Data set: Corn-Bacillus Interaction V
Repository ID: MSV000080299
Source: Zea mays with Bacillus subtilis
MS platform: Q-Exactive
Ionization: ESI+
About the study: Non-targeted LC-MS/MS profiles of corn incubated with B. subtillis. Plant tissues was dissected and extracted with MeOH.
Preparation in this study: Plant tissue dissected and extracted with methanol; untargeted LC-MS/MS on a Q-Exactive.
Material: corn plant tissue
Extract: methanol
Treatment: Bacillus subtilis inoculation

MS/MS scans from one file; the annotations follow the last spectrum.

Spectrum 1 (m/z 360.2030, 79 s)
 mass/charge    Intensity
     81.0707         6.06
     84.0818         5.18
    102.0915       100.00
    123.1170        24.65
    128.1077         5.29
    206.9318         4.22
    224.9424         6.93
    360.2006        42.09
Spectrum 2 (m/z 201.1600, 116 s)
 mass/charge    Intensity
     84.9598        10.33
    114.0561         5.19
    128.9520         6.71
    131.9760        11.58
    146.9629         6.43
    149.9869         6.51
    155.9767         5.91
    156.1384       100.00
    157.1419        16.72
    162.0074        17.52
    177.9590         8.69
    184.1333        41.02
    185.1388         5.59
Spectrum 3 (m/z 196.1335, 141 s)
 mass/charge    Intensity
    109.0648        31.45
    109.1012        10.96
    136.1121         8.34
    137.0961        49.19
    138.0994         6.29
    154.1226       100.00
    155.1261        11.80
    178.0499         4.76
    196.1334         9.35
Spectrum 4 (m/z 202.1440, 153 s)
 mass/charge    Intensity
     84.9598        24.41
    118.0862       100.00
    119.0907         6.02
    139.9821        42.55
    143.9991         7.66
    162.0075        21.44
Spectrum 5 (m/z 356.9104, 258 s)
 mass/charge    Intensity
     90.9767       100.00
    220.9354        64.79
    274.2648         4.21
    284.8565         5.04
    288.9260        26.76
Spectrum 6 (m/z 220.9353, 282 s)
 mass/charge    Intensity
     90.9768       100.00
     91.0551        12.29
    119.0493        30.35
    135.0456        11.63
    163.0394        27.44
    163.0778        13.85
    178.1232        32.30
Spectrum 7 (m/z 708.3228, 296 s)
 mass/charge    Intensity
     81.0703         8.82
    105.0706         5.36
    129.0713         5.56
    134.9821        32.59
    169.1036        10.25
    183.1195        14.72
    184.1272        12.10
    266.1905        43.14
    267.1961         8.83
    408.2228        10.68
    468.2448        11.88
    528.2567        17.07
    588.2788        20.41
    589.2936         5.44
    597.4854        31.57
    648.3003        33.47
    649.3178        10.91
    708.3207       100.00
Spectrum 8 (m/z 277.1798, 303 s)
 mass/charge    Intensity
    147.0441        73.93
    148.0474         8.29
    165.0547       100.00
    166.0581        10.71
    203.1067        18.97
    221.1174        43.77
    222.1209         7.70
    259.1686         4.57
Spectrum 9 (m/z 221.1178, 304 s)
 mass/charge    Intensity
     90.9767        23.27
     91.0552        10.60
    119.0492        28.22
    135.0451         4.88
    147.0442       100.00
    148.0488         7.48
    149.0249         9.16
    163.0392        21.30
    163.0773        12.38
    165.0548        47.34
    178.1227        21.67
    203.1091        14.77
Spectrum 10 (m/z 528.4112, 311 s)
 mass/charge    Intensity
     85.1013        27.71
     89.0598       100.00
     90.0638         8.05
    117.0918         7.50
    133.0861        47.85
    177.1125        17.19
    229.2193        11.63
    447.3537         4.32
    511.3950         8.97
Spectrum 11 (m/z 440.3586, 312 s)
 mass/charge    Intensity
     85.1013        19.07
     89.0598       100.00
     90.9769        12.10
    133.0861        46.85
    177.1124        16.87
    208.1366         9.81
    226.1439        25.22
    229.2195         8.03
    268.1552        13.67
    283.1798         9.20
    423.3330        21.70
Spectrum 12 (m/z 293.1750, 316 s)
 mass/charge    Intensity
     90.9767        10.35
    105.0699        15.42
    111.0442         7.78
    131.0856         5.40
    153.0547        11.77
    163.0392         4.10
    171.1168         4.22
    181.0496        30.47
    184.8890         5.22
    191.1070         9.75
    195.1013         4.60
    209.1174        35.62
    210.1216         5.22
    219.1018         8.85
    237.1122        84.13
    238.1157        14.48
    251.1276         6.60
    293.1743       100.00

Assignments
1 (360.2030): Likely formula C17H29NO7 ([M+H]+, ion C17H30NO7+).
Ranked candidates for C17H29NO7 [M+H]+: 0.13 CC1(C)CC(OC(=O)CC(CC(=O)O)C(=O)O)CC(C)(C)N1CCO (in silico) | 0.87 something else
Peak assignments: 81.0707 = C6H9+ | 102.0915 = C5H12NO+ | 123.1170 = C9H15+ | 128.1077 = C7H14NO+ | 360.2006 = C17H30NO7+ precursor
2 (201.1600): Composition C10H21N2O2+; not identified further. (p = 0.98).
Peak assignments: 156.1384 = C9H18NO+ (CH3NO lost) | 184.1333 = C10H18NO2+ (NH3 lost)
3 (196.1335): Composition C11H18NO2+; not identified further.
Peak assignments: 109.0648 = C7H9O+ (C4H9NO lost) | 109.1012 = C8H13+ (C3H5NO2 lost) | 136.1121 = C9H14N+ (C2H4O2 lost) | 137.0961 = C9H13O+ (C2H5NO lost) | 154.1226 = C9H16NO+ (C2H2O lost) | 196.1334 = C11H18NO2+ precursor
4 (202.1440): Likely formula C10H19NO3 ([M+H]+, ion C10H20NO3+). Likely class: Carboxylic acids and derivatives.
Peak assignments: 118.0862 = C5H12NO2+ (C5H8O lost)
5 (356.9104): No confident match or formula.
6 (220.9353): Unassigned.
7 (708.3228): Formula C39H43FN7O3P ([M+H]+), rings plus double bonds: 22. No structure assigned.
Peak assignments: 81.0703 = C6H9+ | 708.3207 = C39H44FN7O3P+ precursor
8 (277.1798): Composition C17H25O3+; not identified further. Likely class: Cinnamic acids and derivatives. (p = 1.00).
Peak assignments: 147.0441 = C9H7O2+ | 165.0547 = C9H9O3+ | 203.1067 = C13H15O2+ (C4H10O lost) | 221.1174 = C13H17O3+ (C4H8 lost) | 259.1686 = C17H23O2+ (H2O lost)
9 (221.1178): Likely formula C13H16O3 ([M+H]+, ion C13H17O3+). Likely class: Cinnamic acids and derivatives. (p = 0.96).
Ranked candidates for C13H16O3 [M+H]+: 0.12 butyl (E)-3-(4-hydroxyphenyl)prop-2-enoate, CCCCOC(=O)C=Cc1ccc(O)cc1 | 0.05 butan-2-yl (E)-3-(4-hydroxyphenyl)prop-2-enoate, CCC(C)OC(=O)C=Cc1ccc(O)cc1 | 0.04 3-(4-butoxyphenyl)prop-2-enoic acid, CCCCOc1ccc(C=CC(=O)O)cc1 | 0.79 something else
Peak assignments: 91.0552 = C7H7+ | 119.0492 = C8H7O+ | 135.0451 = C8H7O2+ (C5H10O lost) | 147.0442 = C9H7O2+ (C4H10O lost) | 163.0392 = C9H7O3+ (C4H10 lost) | 165.0548 = C9H9O3+ (C4H8 lost)
10 (528.4112): Likely formula C26H54O9 ([M+NH4]+, ion C26H58NO9+). Likely class: Organooxygen compounds.
Ranked candidates for C26H54O9 [M+NH4]+: 0.47 CCCCCCCCCCOCCOCCOCCOCCOCCOCCOCCOCCO | 0.08 CC(C)CCCCCCCOCCOCCOCCOCCOCCOCCOCCOCCO | 0.04 CCCCCC(CCC)COCCOCCOCCOCCOCCOCCOCCOCCO | 0.41 something else
Peak assignments: 85.1013 = C6H13+ | 89.0598 = C4H9O2+ | 117.0918 = C6H13O2+ | 133.0861 = C6H13O3+ | 177.1125 = C8H17O4+
11 (440.3586): Composition C22H50NO7+; not identified further. Likely class: Organooxygen compounds.
Peak assignments: 85.1013 = C6H13+ | 89.0598 = C4H9O2+ | 133.0861 = C6H13O3+ | 177.1124 = C8H17O4+ | 226.1439 = C12H20NO3+ | 423.3330 = C22H47O7+ (NH3 lost)
12 (293.1750): Composition C17H25O4+; not identified further.
Peak assignments: 105.0699 = C8H9+ | 111.0442 = C6H7O2+ | 131.0856 = C10H11+ | 153.0547 = C8H9O3+ | 163.0392 = C9H7O3+ | 171.1168 = C13H15+ | 181.0496 = C9H9O4+ | 191.1070 = C12H15O2+ | 195.1013 = C11H15O3+ (C6H10O lost) | 209.1174 = C12H17O3+ (C5H8O lost) | 219.1018 = C13H15O3+ (C4H10O lost) | 237.1122 = C13H17O4+ (C4H8 lost) | 251.1276 = C14H19O4+ (C3H6 lost) | 293.1743 = C17H25O4+ precursor
